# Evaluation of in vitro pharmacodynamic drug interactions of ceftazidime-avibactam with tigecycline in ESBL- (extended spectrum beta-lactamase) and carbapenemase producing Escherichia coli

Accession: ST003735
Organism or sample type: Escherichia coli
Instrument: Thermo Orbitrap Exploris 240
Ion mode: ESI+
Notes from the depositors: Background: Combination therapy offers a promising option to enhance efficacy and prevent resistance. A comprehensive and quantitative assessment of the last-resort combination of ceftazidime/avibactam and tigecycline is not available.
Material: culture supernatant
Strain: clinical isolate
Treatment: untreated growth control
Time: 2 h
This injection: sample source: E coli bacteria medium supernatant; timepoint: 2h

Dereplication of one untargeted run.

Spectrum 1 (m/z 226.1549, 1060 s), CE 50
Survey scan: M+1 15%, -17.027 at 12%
(226.155,32%) "C11H20N3O2+ precursor" | (214.981,20%) | (209.128,100%) "C11H17N2O2+ (NH3 lost)" | (125.071,61%) "C6H9N2O+ (C5H11NO lost)" | (70.065,70%) "C4H8N+ (C7H12N2O2 lost)" | (51.037,17%)
Ion formula probably C11H20N3O2+. (p = 0.85)

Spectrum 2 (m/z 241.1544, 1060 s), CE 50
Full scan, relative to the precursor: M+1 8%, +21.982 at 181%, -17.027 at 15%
(163.017,27%) | (124.064,29%) | (86.096,42%) "C5H12N+ (C7H9NO3 lost)" | (82.065,60%) "C5H8N+ (C7H13NO3 lost)" | (72.081,100%) "C4H10N+ (C8H11NO3 lost)"
Composition C12H21N2O3+; not identified further. (p = 0.93)

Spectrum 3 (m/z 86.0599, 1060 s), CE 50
(86.060,8%) "C4H8NO+ precursor" | (69.070,42%) | (57.057,8%) | (44.049,100%) "C2H6N+ (C2H2O lost)" | (43.054,31%) "C3H7+ (HNCO lost)" | (42.034,5%) "C2H4N+ (C2H4O lost)" | (41.038,32%) "C3H5+ (CH3NO lost)"
C4H8NO+; most likely C4H7NO as [M+H]+. No structure assigned. (p = 0.90).
Candidates for C4H7NO [M+H]+, with the chance of each: 10% pyrrolidin-3-one, O=C1CCNC1; 3% 2-methylazetidin-3-one, CC1NCC1=O; 87% other
